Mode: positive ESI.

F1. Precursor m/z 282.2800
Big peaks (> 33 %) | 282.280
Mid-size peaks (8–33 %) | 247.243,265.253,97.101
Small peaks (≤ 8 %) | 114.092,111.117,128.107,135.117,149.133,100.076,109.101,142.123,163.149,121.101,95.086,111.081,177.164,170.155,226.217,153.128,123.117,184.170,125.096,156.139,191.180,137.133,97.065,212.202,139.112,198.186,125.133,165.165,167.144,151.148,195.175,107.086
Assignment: [M+H]+ of FA 18:1 amide, C18H35NO; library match, given at the level the spectrum supports. The chain is known only by its carbons and double bonds. RT = 2.2 min.
Peak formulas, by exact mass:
282.280 C18H36NO+ precursor
265.253 C18H33O+ loss of NH3
247.243 C18H31+ loss of H2O + NH3
226.217 C14H28NO+ loss of C4H8
212.202 C13H26NO+ loss of C5H10
198.186 C12H24NO+ loss of C6H12
195.175 C13H23O+ loss of C5H13N
184.170 C11H22NO+ loss of C7H14
170.155 C10H20NO+ loss of C8H16
167.144 C11H19O+ loss of C7H17N
165.165 C12H21+ loss of C6H15NO
156.139 C9H18NO+ loss of C9H18
153.128 C10H17O+ loss of C8H19N
151.148 C11H19+ loss of C7H17NO
149.133 C11H17+ loss of C7H19NO
142.123 C8H16NO+ loss of C10H20
139.112 C9H15O+ loss of C9H21N
137.133 C10H17+ loss of C8H19NO
135.117 C10H15+ loss of C8H21NO
128.107 C7H14NO+ loss of C11H22
125.133 C9H17+ loss of C9H19NO
125.096 C8H13O+ loss of C10H23N
123.117 C9H15+ loss of C9H21NO
121.101 C9H13+ loss of C9H23NO
114.092 C6H12NO+ loss of C12H24
111.117 C8H15+ loss of C10H21NO
111.081 C7H11O+ loss of C11H25N
109.101 C8H13+ loss of C10H23NO
107.086 C8H11+ loss of C10H25NO
100.076 C5H10NO+ loss of C13H26
97.101 C7H13+ loss of C11H23NO
97.065 C6H9O+ loss of C12H27N
95.086 C7H11+ loss of C11H25NO

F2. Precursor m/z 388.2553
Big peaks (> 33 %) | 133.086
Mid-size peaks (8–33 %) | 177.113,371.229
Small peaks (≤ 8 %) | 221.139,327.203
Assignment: C16H34O9, seen as [M+NH4]+; assigned to Octaethylene glycol, OCCOCCOCCOCCOCCOCCOCCOCCO. Confidence 0.92. RT = 2.3 min.
Possible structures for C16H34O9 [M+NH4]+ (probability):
Octaethylene glycol, OCCOCCOCCOCCOCCOCCOCCOCCO, p=0.92
something else, p=0.08
Peak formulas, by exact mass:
371.229 C16H35O9+ loss of NH3
177.113 C8H17O4+
133.086 C6H13O3+

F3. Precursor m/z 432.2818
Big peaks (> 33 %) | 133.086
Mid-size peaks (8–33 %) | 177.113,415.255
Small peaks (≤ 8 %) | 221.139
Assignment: C18H38O10, seen as [M+NH4]+; assigned to Nonaethylene glycol, OCCOCCOCCOCCOCCOCCOCCOCCOCCO. Confidence 0.92. RT = 2.3 min.
Possible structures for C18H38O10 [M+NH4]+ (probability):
Nonaethylene glycol, OCCOCCOCCOCCOCCOCCOCCOCCOCCO, p=0.92
something else, p=0.08
Peak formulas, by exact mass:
415.255 C18H39O10+ loss of NH3
221.139 C10H21O5+
177.113 C8H17O4+
133.086 C6H13O3+

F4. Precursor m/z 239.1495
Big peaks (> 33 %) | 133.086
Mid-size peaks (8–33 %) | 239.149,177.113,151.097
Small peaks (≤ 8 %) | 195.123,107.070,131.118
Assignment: C10H22O6, seen as [M+H]+; assigned to pentaethylene glycol, OCCOCCOCCOCCOCCO. Confidence 0.93. RT = 2.3 min.
Possible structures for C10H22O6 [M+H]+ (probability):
pentaethylene glycol, OCCOCCOCCOCCOCCO, p=0.93
something else, p=0.07
Peak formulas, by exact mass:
239.149 C10H23O6+ precursor
195.123 C8H19O5+ loss of C2H4O
177.113 C8H17O4+ loss of C2H6O2
151.097 C6H15O4+ loss of C4H8O2
133.086 C6H13O3+ loss of C4H10O3
107.070 C4H11O3+ loss of C6H12O3

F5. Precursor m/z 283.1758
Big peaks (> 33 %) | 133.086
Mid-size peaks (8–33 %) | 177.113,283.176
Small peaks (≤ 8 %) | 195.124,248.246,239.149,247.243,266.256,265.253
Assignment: C12H26O7, seen as [M+H]+; assigned to Hexaethylene glycol, OCCOCCOCCOCCOCCOCCO. Confidence 0.94. RT = 2.3 min.
Possible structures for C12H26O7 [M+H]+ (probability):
Hexaethylene glycol, OCCOCCOCCOCCOCCOCCO, p=0.94
something else, p=0.06
Peak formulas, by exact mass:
283.176 C12H27O7+ precursor
239.149 C10H23O6+ loss of C2H4O
195.124 C8H19O5+ loss of C4H8O2
177.113 C8H17O4+ loss of C4H10O3
133.086 C6H13O3+ loss of C6H14O4

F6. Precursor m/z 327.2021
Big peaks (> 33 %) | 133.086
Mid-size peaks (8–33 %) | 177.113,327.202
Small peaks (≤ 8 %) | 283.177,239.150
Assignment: C14H30O8, seen as [M+H]+; assigned to heptaethylene glycol, OCCOCCOCCOCCOCCOCCOCCO. Likely class: Organooxygen compounds. Confidence 0.92. RT = 2.4 min.
Possible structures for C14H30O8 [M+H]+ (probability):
heptaethylene glycol, OCCOCCOCCOCCOCCOCCOCCO, p=0.92
something else, p=0.08
Peak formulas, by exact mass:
327.202 C14H31O8+ precursor
283.177 C12H27O7+ loss of C2H4O
177.113 C8H17O4+ loss of C6H14O4
133.086 C6H13O3+ loss of C8H18O5

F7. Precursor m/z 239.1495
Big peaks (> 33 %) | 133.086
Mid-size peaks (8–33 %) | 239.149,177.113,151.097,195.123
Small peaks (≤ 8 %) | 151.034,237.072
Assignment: C10H22O6, seen as [M+H]+; assigned to pentaethylene glycol, OCCOCCOCCOCCOCCO. Confidence 0.93. RT = 2.5 min.
Possible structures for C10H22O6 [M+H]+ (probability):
pentaethylene glycol, OCCOCCOCCOCCOCCO, p=0.93
something else, p=0.07
Peak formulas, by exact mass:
239.149 C10H23O6+ precursor
195.123 C8H19O5+ loss of C2H4O
177.113 C8H17O4+ loss of C2H6O2
151.097 C6H15O4+ loss of C4H8O2
133.086 C6H13O3+ loss of C4H10O3

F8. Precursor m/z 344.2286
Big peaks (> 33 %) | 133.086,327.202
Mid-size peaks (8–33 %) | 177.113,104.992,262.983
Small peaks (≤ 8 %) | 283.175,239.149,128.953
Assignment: C14H30O8, seen as [M+NH4]+; assigned to heptaethylene glycol, OCCOCCOCCOCCOCCOCCOCCO. Likely class: Organooxygen compounds. Confidence 0.97. RT = 2.5 min.
Possible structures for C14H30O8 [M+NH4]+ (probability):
heptaethylene glycol, OCCOCCOCCOCCOCCOCCOCCO, p=0.97
something else, p=0.03
Peak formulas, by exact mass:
327.202 C14H31O8+ loss of NH3
283.175 C12H27O7+ loss of C2H7NO
239.149 C10H23O6+ loss of C4H11NO2
177.113 C8H17O4+ loss of C6H17NO4
133.086 C6H13O3+

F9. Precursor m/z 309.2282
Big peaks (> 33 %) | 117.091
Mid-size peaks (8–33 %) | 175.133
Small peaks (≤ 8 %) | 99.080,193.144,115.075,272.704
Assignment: Ion C15H33O6+, likely [M+H]+ of C15H32O6; structure open. Confidence 0.97. RT = 2.9 min.
Possible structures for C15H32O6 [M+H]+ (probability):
PPG (5), CC(O)COC(C)COC(C)COC(C)COC(C)CO, p=0.20
OCCCOCCCOCCCOCCCOCCCO, p=0.10
CC(O)COCC(C)OC(C)COCC(C)OC(C)CO, p=0.08
CC(O)COC(C)COCC(C)OCC(C)OCC(C)O, p=0.05
CC(O)COCC(C)OCC(C)OCC(C)OCC(C)O (in silico), p=0.03
something else, p=0.54
Peak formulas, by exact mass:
193.144 C9H21O4+ loss of C6H12O2
175.133 C9H19O3+ loss of C6H14O3
117.091 C6H13O2+ loss of C9H20O4
115.075 C6H11O2+ loss of C9H22O4
99.080 C6H11O+

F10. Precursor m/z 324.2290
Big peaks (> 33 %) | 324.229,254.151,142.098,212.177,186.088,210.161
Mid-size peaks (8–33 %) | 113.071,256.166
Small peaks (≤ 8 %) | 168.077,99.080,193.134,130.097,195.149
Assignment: Best ion formula, uncertain: C17H30N3O3+. Confidence 0.60. RT = 3.0 min.
Peak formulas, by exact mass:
324.229 C17H30N3O3+ precursor
256.166 C12H22N3O3+ loss of C5H8
254.151 C12H20N3O3+ loss of C5H10
212.177 C11H22N3O+ loss of C6H8O2
210.161 C11H20N3O+ loss of C6H10O2
193.134 C11H17N2O+ loss of C6H13NO2
186.088 C7H12N3O3+ loss of C10H18
168.077 C7H10N3O2+ loss of C10H20O
142.098 C6H12N3O+ loss of C11H18O2
130.097 C5H12N3O+ loss of C12H18O2
113.071 C5H9N2O+
99.080 C6H11O+

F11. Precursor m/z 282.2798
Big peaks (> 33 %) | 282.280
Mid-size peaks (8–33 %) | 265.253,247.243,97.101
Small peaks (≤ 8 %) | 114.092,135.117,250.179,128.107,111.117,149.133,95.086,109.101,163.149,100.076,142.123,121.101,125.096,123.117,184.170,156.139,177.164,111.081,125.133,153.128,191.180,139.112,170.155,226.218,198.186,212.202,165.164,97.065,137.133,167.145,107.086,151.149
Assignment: C18H35NO, seen as [M+H]+: FA 18:1 amide. Double-bond position and branching are not determined. RT = 3.2 min.
Peak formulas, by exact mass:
282.280 C18H36NO+ precursor
265.253 C18H33O+ loss of NH3
247.243 C18H31+ loss of H2O + NH3
226.218 C14H28NO+ loss of C4H8
212.202 C13H26NO+ loss of C5H10
198.186 C12H24NO+ loss of C6H12
184.170 C11H22NO+ loss of C7H14
170.155 C10H20NO+ loss of C8H16
165.164 C12H21+ loss of C6H15NO
156.139 C9H18NO+ loss of C9H18
153.128 C10H17O+ loss of C8H19N
151.149 C11H19+ loss of C7H17NO
149.133 C11H17+ loss of C7H19NO
142.123 C8H16NO+ loss of C10H20
139.112 C9H15O+ loss of C9H21N
137.133 C10H17+ loss of C8H19NO
135.117 C10H15+ loss of C8H21NO
128.107 C7H14NO+ loss of C11H22
125.133 C9H17+ loss of C9H19NO
125.096 C8H13O+ loss of C10H23N
123.117 C9H15+ loss of C9H21NO
121.101 C9H13+ loss of C9H23NO
114.092 C6H12NO+ loss of C12H24
111.117 C8H15+ loss of C10H21NO
111.081 C7H11O+ loss of C11H25N
109.101 C8H13+ loss of C10H23NO
107.086 C8H11+ loss of C10H25NO
100.076 C5H10NO+ loss of C13H26
97.101 C7H13+ loss of C11H23NO
97.065 C6H9O+ loss of C12H27N
95.086 C7H11+ loss of C11H25NO

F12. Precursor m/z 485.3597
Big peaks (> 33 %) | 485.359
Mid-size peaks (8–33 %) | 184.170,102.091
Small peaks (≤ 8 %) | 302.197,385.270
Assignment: Ion C26H49N2O6+, likely [M+H]+ of C26H48N2O6; structure open. Confidence 0.99. RT = 3.4 min.
Possible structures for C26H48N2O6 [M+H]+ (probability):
CC1(C)CC(OC(=O)CCC(=O)OC2CC(C)(C)N(CCO)C(C)(C)C2)CC(C)(C)N1CCO, p=0.49
CCON1C(C)(C)CC(OC(=O)CCC(=O)OC2CC(C)(C)N(OCC)C(C)(C)C2)CC1(C)C, p=0.05
something else, p=0.46
Peak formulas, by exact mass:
485.359 C26H49N2O6+ precursor
385.270 C20H37N2O5+ loss of C6H12O
302.197 C15H28NO5+ loss of C11H21NO
184.170 C11H22NO+
102.091 C5H12NO+

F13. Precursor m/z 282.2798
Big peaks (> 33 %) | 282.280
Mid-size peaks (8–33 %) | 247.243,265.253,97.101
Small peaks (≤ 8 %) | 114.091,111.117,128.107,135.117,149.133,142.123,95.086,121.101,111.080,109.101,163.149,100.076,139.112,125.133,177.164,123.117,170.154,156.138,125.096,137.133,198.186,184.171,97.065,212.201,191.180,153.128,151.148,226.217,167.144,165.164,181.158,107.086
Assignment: Lipid FA 18:1 amide (C18H35NO, [M+H]+), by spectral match. RT = 3.5 min.
Peak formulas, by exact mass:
282.280 C18H36NO+ precursor
265.253 C18H33O+ loss of NH3
247.243 C18H31+ loss of H2O + NH3
226.217 C14H28NO+ loss of C4H8
212.201 C13H26NO+ loss of C5H10
198.186 C12H24NO+ loss of C6H12
184.171 C11H22NO+ loss of C7H14
181.158 C12H21O+ loss of C6H15N
170.154 C10H20NO+ loss of C8H16
167.144 C11H19O+ loss of C7H17N
165.164 C12H21+ loss of C6H15NO
156.138 C9H18NO+ loss of C9H18
153.128 C10H17O+ loss of C8H19N
151.148 C11H19+ loss of C7H17NO
149.133 C11H17+ loss of C7H19NO
142.123 C8H16NO+ loss of C10H20
139.112 C9H15O+ loss of C9H21N
137.133 C10H17+ loss of C8H19NO
135.117 C10H15+ loss of C8H21NO
128.107 C7H14NO+ loss of C11H22
125.133 C9H17+ loss of C9H19NO
125.096 C8H13O+ loss of C10H23N
123.117 C9H15+ loss of C9H21NO
121.101 C9H13+ loss of C9H23NO
114.091 C6H12NO+ loss of C12H24
111.117 C8H15+ loss of C10H21NO
111.080 C7H11O+ loss of C11H25N
109.101 C8H13+ loss of C10H23NO
107.086 C8H11+ loss of C10H25NO
100.076 C5H10NO+ loss of C13H26
97.101 C7H13+ loss of C11H23NO
97.065 C6H9O+ loss of C12H27N
95.086 C7H11+ loss of C11H25NO

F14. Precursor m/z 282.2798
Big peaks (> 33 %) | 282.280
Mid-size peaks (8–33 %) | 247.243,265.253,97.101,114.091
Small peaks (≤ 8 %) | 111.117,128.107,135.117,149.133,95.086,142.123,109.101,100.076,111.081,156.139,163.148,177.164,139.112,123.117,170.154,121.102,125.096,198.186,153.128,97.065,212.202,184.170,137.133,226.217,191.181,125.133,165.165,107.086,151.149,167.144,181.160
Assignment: Lipid FA 18:1 amide (C18H35NO, [M+H]+), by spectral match. The chain is known only by its carbons and double bonds. RT = 4.1 min.
Peak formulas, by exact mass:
282.280 C18H36NO+ precursor
265.253 C18H33O+ loss of NH3
247.243 C18H31+ loss of H2O + NH3
226.217 C14H28NO+ loss of C4H8
212.202 C13H26NO+ loss of C5H10
198.186 C12H24NO+ loss of C6H12
184.170 C11H22NO+ loss of C7H14
170.154 C10H20NO+ loss of C8H16
167.144 C11H19O+ loss of C7H17N
165.165 C12H21+ loss of C6H15NO
156.139 C9H18NO+ loss of C9H18
153.128 C10H17O+ loss of C8H19N
151.149 C11H19+ loss of C7H17NO
149.133 C11H17+ loss of C7H19NO
142.123 C8H16NO+ loss of C10H20
139.112 C9H15O+ loss of C9H21N
137.133 C10H17+ loss of C8H19NO
135.117 C10H15+ loss of C8H21NO
128.107 C7H14NO+ loss of C11H22
125.133 C9H17+ loss of C9H19NO
125.096 C8H13O+ loss of C10H23N
123.117 C9H15+ loss of C9H21NO
121.102 C9H13+ loss of C9H23NO
114.091 C6H12NO+ loss of C12H24
111.117 C8H15+ loss of C10H21NO
111.081 C7H11O+ loss of C11H25N
109.101 C8H13+ loss of C10H23NO
107.086 C8H11+ loss of C10H25NO
100.076 C5H10NO+ loss of C13H26
97.101 C7H13+ loss of C11H23NO
97.065 C6H9O+ loss of C12H27N
95.086 C7H11+ loss of C11H25NO

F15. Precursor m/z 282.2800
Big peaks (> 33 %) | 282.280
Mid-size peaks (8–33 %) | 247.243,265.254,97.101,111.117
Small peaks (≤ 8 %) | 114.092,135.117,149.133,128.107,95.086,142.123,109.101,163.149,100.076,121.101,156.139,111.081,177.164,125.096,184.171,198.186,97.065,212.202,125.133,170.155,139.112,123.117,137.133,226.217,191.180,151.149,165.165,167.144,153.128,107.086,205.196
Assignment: C18H35NO, seen as [M+H]+: FA 18:1 amide. Double-bond position and branching are not determined. RT = 4.5 min.
Peak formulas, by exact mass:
282.280 C18H36NO+ precursor
265.254 C18H33O+ loss of NH3
247.243 C18H31+ loss of H2O + NH3
226.217 C14H28NO+ loss of C4H8
212.202 C13H26NO+ loss of C5H10
198.186 C12H24NO+ loss of C6H12
184.171 C11H22NO+ loss of C7H14
170.155 C10H20NO+ loss of C8H16
167.144 C11H19O+ loss of C7H17N
165.165 C12H21+ loss of C6H15NO
156.139 C9H18NO+ loss of C9H18
153.128 C10H17O+ loss of C8H19N
151.149 C11H19+ loss of C7H17NO
149.133 C11H17+ loss of C7H19NO
142.123 C8H16NO+ loss of C10H20
139.112 C9H15O+ loss of C9H21N
137.133 C10H17+ loss of C8H19NO
135.117 C10H15+ loss of C8H21NO
128.107 C7H14NO+ loss of C11H22
125.133 C9H17+ loss of C9H19NO
125.096 C8H13O+ loss of C10H23N
123.117 C9H15+ loss of C9H21NO
121.101 C9H13+ loss of C9H23NO
114.092 C6H12NO+ loss of C12H24
111.117 C8H15+ loss of C10H21NO
111.081 C7H11O+ loss of C11H25N
109.101 C8H13+ loss of C10H23NO
107.086 C8H11+ loss of C10H25NO
100.076 C5H10NO+ loss of C13H26
97.101 C7H13+ loss of C11H23NO
97.065 C6H9O+ loss of C12H27N
95.086 C7H11+ loss of C11H25NO

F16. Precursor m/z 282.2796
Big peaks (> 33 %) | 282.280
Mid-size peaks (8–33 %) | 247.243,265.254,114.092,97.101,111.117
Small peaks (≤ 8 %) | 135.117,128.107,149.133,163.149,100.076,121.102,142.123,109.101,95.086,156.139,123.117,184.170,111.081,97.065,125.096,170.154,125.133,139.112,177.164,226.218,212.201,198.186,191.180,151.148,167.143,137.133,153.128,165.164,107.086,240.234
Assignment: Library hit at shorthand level: FA 18:1 amide | C18H35NO | [M+H]+. RT = 5.0 min.
Peak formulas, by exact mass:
282.280 C18H36NO+ precursor
265.254 C18H33O+ loss of NH3
247.243 C18H31+ loss of H2O + NH3
226.218 C14H28NO+ loss of C4H8
212.201 C13H26NO+ loss of C5H10
198.186 C12H24NO+ loss of C6H12
184.170 C11H22NO+ loss of C7H14
170.154 C10H20NO+ loss of C8H16
167.143 C11H19O+ loss of C7H17N
165.164 C12H21+ loss of C6H15NO
156.139 C9H18NO+ loss of C9H18
153.128 C10H17O+ loss of C8H19N
151.148 C11H19+ loss of C7H17NO
149.133 C11H17+ loss of C7H19NO
142.123 C8H16NO+ loss of C10H20
139.112 C9H15O+ loss of C9H21N
137.133 C10H17+ loss of C8H19NO
135.117 C10H15+ loss of C8H21NO
128.107 C7H14NO+ loss of C11H22
125.133 C9H17+ loss of C9H19NO
125.096 C8H13O+ loss of C10H23N
123.117 C9H15+ loss of C9H21NO
121.102 C9H13+ loss of C9H23NO
114.092 C6H12NO+ loss of C12H24
111.117 C8H15+ loss of C10H21NO
111.081 C7H11O+ loss of C11H25N
109.101 C8H13+ loss of C10H23NO
107.086 C8H11+ loss of C10H25NO
100.076 C5H10NO+ loss of C13H26
97.101 C7H13+ loss of C11H23NO
97.065 C6H9O+ loss of C12H27N
95.086 C7H11+ loss of C11H25NO

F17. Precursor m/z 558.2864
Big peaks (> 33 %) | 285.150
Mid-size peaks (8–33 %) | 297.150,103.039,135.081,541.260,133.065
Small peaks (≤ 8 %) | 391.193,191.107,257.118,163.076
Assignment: Ion C34H40NO6+, likely [M+NH4]+ of C34H36O6; structure open. Confidence 0.95. RT = 5.1 min.
Peak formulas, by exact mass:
541.260 C34H37O6+ loss of NH3
297.150 C19H21O3+
285.150 C18H21O3+
191.107 C12H15O2+
135.081 C9H11O+
133.065 C9H9O+
103.039 C4H7O3+

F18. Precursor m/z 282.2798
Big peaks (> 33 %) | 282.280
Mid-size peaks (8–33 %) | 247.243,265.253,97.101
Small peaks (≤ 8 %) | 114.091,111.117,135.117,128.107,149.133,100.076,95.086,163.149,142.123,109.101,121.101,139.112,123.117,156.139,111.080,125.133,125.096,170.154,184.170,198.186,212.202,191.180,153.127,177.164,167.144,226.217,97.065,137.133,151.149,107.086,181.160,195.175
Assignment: C18H35NO, seen as [M+H]+: FA 18:1 amide. RT = 5.2 min.
Peak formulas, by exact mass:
282.280 C18H36NO+ precursor
265.253 C18H33O+ loss of NH3
247.243 C18H31+ loss of H2O + NH3
226.217 C14H28NO+ loss of C4H8
212.202 C13H26NO+ loss of C5H10
198.186 C12H24NO+ loss of C6H12
195.175 C13H23O+ loss of C5H13N
184.170 C11H22NO+ loss of C7H14
181.160 C12H21O+ loss of C6H15N
170.154 C10H20NO+ loss of C8H16
167.144 C11H19O+ loss of C7H17N
156.139 C9H18NO+ loss of C9H18
153.127 C10H17O+ loss of C8H19N
151.149 C11H19+ loss of C7H17NO
149.133 C11H17+ loss of C7H19NO
142.123 C8H16NO+ loss of C10H20
139.112 C9H15O+ loss of C9H21N
137.133 C10H17+ loss of C8H19NO
135.117 C10H15+ loss of C8H21NO
128.107 C7H14NO+ loss of C11H22
125.133 C9H17+ loss of C9H19NO
125.096 C8H13O+ loss of C10H23N
123.117 C9H15+ loss of C9H21NO
121.101 C9H13+ loss of C9H23NO
114.091 C6H12NO+ loss of C12H24
111.117 C8H15+ loss of C10H21NO
111.080 C7H11O+ loss of C11H25N
109.101 C8H13+ loss of C10H23NO
107.086 C8H11+ loss of C10H25NO
100.076 C5H10NO+ loss of C13H26
97.101 C7H13+ loss of C11H23NO
97.065 C6H9O+ loss of C12H27N
95.086 C7H11+ loss of C11H25NO

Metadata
Sample origin: Homo sapiens
Acquired on: LTQ Orbitrap Velos
Sample metadata: strain: HEK293T-ACE2; material: cells; treatment: SARS-CoV-2 infection (USA-WA1/2020)
Study: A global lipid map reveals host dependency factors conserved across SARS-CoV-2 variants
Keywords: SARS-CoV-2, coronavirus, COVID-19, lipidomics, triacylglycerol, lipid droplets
